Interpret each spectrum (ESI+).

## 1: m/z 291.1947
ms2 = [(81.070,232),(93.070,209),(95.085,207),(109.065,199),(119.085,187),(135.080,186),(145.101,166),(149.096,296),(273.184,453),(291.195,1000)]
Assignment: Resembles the [M+H-2H2O]+ spectrum of FA 18:2;O3 (m/z 293.2111); the precursor differs by -H2. 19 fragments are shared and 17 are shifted. That gives C18H27O3+. The link is tentative. RT 4.7 min.
Fragment ions: 81.070 = C6H9+; 93.070 = C7H9+; 95.085 = C7H11+; 109.065 = C7H9O+; 119.085 = C9H11+; 135.080 = C9H11O+; 145.101 = C11H13+; 149.096 = C10H13O+; 273.184 = C18H25O2+; 291.195 = C18H27O3+ precursor

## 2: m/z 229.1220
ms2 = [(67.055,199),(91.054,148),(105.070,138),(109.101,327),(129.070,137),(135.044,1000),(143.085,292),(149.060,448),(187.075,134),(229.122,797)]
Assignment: The ion is C15H17O2+. RT 4.7 min.
Fragment ions: 67.055 = C5H7+; 91.054 = C7H7+; 105.070 = C8H9+; 109.101 = C8H13+; 129.070 = C10H9+; 135.044 = C8H7O2+; 143.085 = C11H11+; 149.060 = C9H9O2+; 187.075 = C12H11O2+; 229.122 = C15H17O2+ precursor

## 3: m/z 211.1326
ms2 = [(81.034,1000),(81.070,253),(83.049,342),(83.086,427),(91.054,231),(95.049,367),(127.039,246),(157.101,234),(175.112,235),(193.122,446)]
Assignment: The ion is C12H19O3+. RT 4.7 min.
Fragment ions: 81.034 = C5H5O+; 81.070 = C6H9+; 83.049 = C5H7O+; 83.086 = C6H11+; 91.054 = C7H7+; 95.049 = C6H7O+; 127.039 = C6H7O3+; 157.101 = C12H13+; 175.112 = C12H15O+; 193.122 = C12H17O2+

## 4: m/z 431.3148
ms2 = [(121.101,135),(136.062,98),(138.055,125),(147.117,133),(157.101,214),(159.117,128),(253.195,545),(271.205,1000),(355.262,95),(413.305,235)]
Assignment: The ion is C27H43O4+. Class: Steroids and steroid derivatives. RT 4.7 min.
Fragment ions: 121.101 = C9H13+; 147.117 = C11H15+; 157.101 = C12H13+; 159.117 = C12H15+; 253.195 = C19H25+; 271.205 = C19H27O+; 355.262 = C24H35O2+; 413.305 = C27H41O3+

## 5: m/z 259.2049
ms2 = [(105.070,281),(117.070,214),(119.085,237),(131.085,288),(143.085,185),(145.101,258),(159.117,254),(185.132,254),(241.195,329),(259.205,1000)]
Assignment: The ion is C18H27O+. Class: Fatty Acyls. RT 4.7 min.
Fragment ions: 105.070 = C8H9+; 117.070 = C9H9+; 119.085 = C9H11+; 131.085 = C10H11+; 143.085 = C11H11+; 145.101 = C11H13+; 159.117 = C12H15+; 185.132 = C14H17+; 241.195 = C18H25+; 259.205 = C18H27O+ precursor

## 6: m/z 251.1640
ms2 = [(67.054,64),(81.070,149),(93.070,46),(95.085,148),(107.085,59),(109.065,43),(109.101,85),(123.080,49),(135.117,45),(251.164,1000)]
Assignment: The ion is C15H23O3+. RT 4.9 min.
Fragment ions: 67.054 = C5H7+; 81.070 = C6H9+; 93.070 = C7H9+; 95.085 = C7H11+; 107.085 = C8H11+; 109.065 = C7H9O+; 109.101 = C8H13+; 123.080 = C8H11O+; 135.117 = C10H15+; 251.164 = C15H23O3+ precursor

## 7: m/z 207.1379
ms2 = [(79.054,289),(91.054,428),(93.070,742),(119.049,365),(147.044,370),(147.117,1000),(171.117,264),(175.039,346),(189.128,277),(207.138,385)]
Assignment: The ion is C13H19O2+. RT 4.9 min.
Fragment ions: 79.054 = C6H7+; 91.054 = C7H7+; 93.070 = C7H9+; 119.049 = C8H7O+; 147.117 = C11H15+; 171.117 = C13H15+; 189.128 = C13H17O+; 207.138 = C13H19O2+ precursor

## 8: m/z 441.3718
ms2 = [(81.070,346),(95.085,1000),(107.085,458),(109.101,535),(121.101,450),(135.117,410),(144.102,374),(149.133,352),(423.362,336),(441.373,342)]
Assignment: The ion is C30H49O2+. Class: Prenol lipids. RT 4.9 min.
Fragment ions: 81.070 = C6H9+; 95.085 = C7H11+; 107.085 = C8H11+; 109.101 = C8H13+; 121.101 = C9H13+; 135.117 = C10H15+; 149.133 = C11H17+; 423.362 = C30H47O+; 441.373 = C30H49O2+ precursor

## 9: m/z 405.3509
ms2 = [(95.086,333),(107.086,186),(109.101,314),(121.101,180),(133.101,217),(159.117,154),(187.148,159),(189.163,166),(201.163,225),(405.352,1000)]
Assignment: The ion is C30H45+. RT 4.9 min.
Fragment ions: 95.086 = C7H11+; 107.086 = C8H11+; 109.101 = C8H13+; 121.101 = C9H13+; 133.101 = C10H13+; 159.117 = C12H15+; 187.148 = C14H19+; 189.163 = C14H21+; 201.163 = C15H21+; 405.352 = C30H45+ precursor

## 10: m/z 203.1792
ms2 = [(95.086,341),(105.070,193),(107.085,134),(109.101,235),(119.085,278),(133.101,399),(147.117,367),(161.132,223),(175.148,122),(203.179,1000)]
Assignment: The ion is C15H23+. RT 4.9 min.
Fragment ions: 95.086 = C7H11+; 105.070 = C8H9+; 107.085 = C8H11+; 109.101 = C8H13+; 119.085 = C9H11+; 133.101 = C10H13+; 147.117 = C11H15+; 161.132 = C12H17+; 175.148 = C13H19+; 203.179 = C15H23+ precursor

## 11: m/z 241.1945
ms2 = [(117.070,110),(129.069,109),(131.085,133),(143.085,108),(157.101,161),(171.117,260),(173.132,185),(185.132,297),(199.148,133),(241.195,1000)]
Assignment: The ion is C18H25+. RT 5.0 min.
Fragment ions: 117.070 = C9H9+; 129.069 = C10H9+; 131.085 = C10H11+; 143.085 = C11H11+; 157.101 = C12H13+; 171.117 = C13H15+; 173.132 = C13H17+; 185.132 = C14H17+; 199.148 = C15H19+; 241.195 = C18H25+ precursor

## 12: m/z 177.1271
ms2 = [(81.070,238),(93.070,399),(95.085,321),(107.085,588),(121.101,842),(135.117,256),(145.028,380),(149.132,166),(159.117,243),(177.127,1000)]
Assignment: The ion is C12H17O+. RT 5.0 min.
Fragment ions: 81.070 = C6H9+; 93.070 = C7H9+; 95.085 = C7H11+; 107.085 = C8H11+; 121.101 = C9H13+; 135.117 = C10H15+; 149.132 = C11H17+; 159.117 = C12H15+; 177.127 = C12H17O+ precursor

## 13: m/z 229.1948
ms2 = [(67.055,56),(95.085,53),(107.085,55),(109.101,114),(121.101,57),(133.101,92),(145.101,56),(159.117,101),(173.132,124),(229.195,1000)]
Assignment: The ion is C17H25+. RT 5.0 min.
Fragment ions: 67.055 = C5H7+; 95.085 = C7H11+; 107.085 = C8H11+; 109.101 = C8H13+; 121.101 = C9H13+; 133.101 = C10H13+; 145.101 = C11H13+; 159.117 = C12H15+; 173.132 = C13H17+; 229.195 = C17H25+ precursor

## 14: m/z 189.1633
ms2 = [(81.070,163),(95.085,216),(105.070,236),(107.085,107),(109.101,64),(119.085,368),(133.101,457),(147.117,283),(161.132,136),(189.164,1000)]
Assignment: The ion is C14H21+. Possibly formed in the source. RT 5.0 min.
Fragment ions: 81.070 = C6H9+; 95.085 = C7H11+; 105.070 = C8H9+; 107.085 = C8H11+; 109.101 = C8H13+; 119.085 = C9H11+; 133.101 = C10H13+; 147.117 = C11H15+; 161.132 = C12H17+; 189.164 = C14H21+ precursor

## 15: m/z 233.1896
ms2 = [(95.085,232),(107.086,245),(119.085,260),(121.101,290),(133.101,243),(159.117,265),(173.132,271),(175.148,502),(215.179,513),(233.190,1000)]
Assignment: The ion is C16H25O+. RT 5.0 min.
Fragment ions: 95.085 = C7H11+; 107.086 = C8H11+; 119.085 = C9H11+; 121.101 = C9H13+; 133.101 = C10H13+; 159.117 = C12H15+; 173.132 = C13H17+; 175.148 = C13H19+; 215.179 = C16H23+; 233.190 = C16H25O+ precursor

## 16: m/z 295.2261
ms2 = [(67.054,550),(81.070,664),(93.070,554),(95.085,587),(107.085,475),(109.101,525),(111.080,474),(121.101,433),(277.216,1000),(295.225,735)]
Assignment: The ion is C18H31O3+. RT 5.1 min.
Fragment ions: 67.054 = C5H7+; 81.070 = C6H9+; 93.070 = C7H9+; 95.085 = C7H11+; 107.085 = C8H11+; 109.101 = C8H13+; 111.080 = C7H11O+; 121.101 = C9H13+; 277.216 = C18H29O2+; 295.225 = C18H31O3+ precursor

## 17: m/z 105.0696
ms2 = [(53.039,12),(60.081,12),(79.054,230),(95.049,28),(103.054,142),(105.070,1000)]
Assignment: The ion is C8H9+. RT 5.1 min.
Fragment ions: 53.039 = C4H5+; 79.054 = C6H7+; 105.070 = C8H9+ precursor

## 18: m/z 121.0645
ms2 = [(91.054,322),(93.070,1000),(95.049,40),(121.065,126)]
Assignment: The ion is C8H9O+. RT 5.1 min.
Fragment ions: 91.054 = C7H7+; 93.070 = C7H9+; 95.049 = C6H7O+; 121.065 = C8H9O+ precursor

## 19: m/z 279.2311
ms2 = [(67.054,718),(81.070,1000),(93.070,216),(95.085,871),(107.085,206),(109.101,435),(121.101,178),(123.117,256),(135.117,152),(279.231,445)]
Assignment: The ion is C18H31O2+. RT 5.1 min.
Fragment ions: 67.054 = C5H7+; 81.070 = C6H9+; 93.070 = C7H9+; 95.085 = C7H11+; 107.085 = C8H11+; 109.101 = C8H13+; 121.101 = C9H13+; 123.117 = C9H15+; 135.117 = C10H15+; 279.231 = C18H31O2+ precursor

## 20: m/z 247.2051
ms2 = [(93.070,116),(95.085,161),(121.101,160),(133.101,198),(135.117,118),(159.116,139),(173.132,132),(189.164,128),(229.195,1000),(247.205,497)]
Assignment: The ion is C17H27O+. RT 5.1 min.
Fragment ions: 93.070 = C7H9+; 95.085 = C7H11+; 121.101 = C9H13+; 133.101 = C10H13+; 135.117 = C10H15+; 159.116 = C12H15+; 173.132 = C13H17+; 189.164 = C14H21+; 229.195 = C17H25+; 247.205 = C17H27O+ precursor

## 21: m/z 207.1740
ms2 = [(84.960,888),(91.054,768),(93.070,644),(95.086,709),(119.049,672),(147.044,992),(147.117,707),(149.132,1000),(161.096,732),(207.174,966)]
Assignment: The ion is C14H23O+. RT 5.1 min.
Fragment ions: 91.054 = C7H7+; 93.070 = C7H9+; 95.086 = C7H11+; 147.117 = C11H15+; 149.132 = C11H17+; 207.174 = C14H23O+ precursor

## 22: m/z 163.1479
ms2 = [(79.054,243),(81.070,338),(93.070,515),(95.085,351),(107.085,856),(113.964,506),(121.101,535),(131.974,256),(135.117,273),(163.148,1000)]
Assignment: The ion is C12H19+. RT 5.1 min.
Fragment ions: 79.054 = C6H7+; 81.070 = C6H9+; 93.070 = C7H9+; 95.085 = C7H11+; 107.085 = C8H11+; 121.101 = C9H13+; 135.117 = C10H15+; 163.148 = C12H19+ precursor

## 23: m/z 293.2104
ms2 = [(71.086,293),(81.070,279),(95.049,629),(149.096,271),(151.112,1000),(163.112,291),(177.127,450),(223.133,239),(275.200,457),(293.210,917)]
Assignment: The ion is C18H29O3+. RT 5.2 min.
Fragment ions: 71.086 = C5H11+; 81.070 = C6H9+; 95.049 = C6H7O+; 149.096 = C10H13O+; 151.112 = C10H15O+; 163.112 = C11H15O+; 177.127 = C12H17O+; 223.133 = C13H19O3+; 275.200 = C18H27O2+; 293.210 = C18H29O3+ precursor

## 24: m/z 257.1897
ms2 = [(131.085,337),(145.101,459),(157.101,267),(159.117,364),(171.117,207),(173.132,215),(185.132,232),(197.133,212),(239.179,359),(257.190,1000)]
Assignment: The ion is C18H25O+. RT 5.2 min.
Fragment ions: 131.085 = C10H11+; 145.101 = C11H13+; 157.101 = C12H13+; 159.117 = C12H15+; 171.117 = C13H15+; 173.132 = C13H17+; 185.132 = C14H17+; 197.133 = C15H17+; 239.179 = C18H23+; 257.190 = C18H25O+ precursor

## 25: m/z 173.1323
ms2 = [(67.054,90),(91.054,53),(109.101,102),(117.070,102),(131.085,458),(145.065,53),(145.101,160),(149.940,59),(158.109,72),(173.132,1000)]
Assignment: The ion is C13H17+. RT 5.2 min.
Fragment ions: 67.054 = C5H7+; 91.054 = C7H7+; 109.101 = C8H13+; 117.070 = C9H9+; 131.085 = C10H11+; 145.101 = C11H13+; 158.109 = C12H14+•; 173.132 = C13H17+ precursor

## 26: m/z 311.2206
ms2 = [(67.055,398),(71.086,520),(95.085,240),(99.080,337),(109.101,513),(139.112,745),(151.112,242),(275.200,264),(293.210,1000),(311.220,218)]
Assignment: The ion is C18H31O4+. RT 5.2 min.
Fragment ions: 67.055 = C5H7+; 71.086 = C5H11+; 95.085 = C7H11+; 99.080 = C6H11O+; 109.101 = C8H13+; 139.112 = C9H15O+; 151.112 = C10H15O+; 275.200 = C18H27O2+; 293.210 = C18H29O3+; 311.220 = C18H31O4+ precursor

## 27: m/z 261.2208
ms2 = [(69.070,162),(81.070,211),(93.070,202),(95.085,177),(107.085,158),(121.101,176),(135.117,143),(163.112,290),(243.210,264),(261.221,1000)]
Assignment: The ion is C18H29O+. RT 5.2 min.
Fragment ions: 69.070 = C5H9+; 81.070 = C6H9+; 93.070 = C7H9+; 95.085 = C7H11+; 107.085 = C8H11+; 121.101 = C9H13+; 135.117 = C10H15+; 163.112 = C11H15O+; 243.210 = C18H27+; 261.221 = C18H29O+ precursor

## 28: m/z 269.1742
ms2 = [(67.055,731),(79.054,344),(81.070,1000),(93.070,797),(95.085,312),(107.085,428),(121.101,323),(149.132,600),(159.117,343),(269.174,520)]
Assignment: The ion is C15H25O4+. RT 5.3 min.
Fragment ions: 67.055 = C5H7+; 79.054 = C6H7+; 81.070 = C6H9+; 93.070 = C7H9+; 95.085 = C7H11+; 107.085 = C8H11+; 121.101 = C9H13+; 149.132 = C11H17+; 159.117 = C12H15+; 269.174 = C15H25O4+ precursor

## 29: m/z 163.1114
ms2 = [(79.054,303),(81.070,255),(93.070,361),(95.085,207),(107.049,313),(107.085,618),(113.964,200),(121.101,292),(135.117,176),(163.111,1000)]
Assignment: The ion is C11H15O+. RT 5.3 min.
Fragment ions: 79.054 = C6H7+; 81.070 = C6H9+; 93.070 = C7H9+; 95.085 = C7H11+; 107.049 = C7H7O+; 107.085 = C8H11+; 121.101 = C9H13+; 135.117 = C10H15+; 163.111 = C11H15O+ precursor

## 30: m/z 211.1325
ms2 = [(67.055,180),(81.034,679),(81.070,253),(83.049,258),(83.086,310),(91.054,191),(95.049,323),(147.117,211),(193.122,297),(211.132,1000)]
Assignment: The ion is C12H19O3+. RT 5.4 min.
Fragment ions: 67.055 = C5H7+; 81.034 = C5H5O+; 81.070 = C6H9+; 83.049 = C5H7O+; 83.086 = C6H11+; 91.054 = C7H7+; 95.049 = C6H7O+; 147.117 = C11H15+; 193.122 = C12H17O2+; 211.132 = C12H19O3+ precursor

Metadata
Source given for the study: C57BL/6N
Acquired on: Q Exactive
Method: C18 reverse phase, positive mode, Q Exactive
Material: control food
Latitude and longitude as deposited: 42.06 N, 87.67 W
Extract: methanol-water (1:1)
Time: post stress
Dataset: ONR Primary - Stool
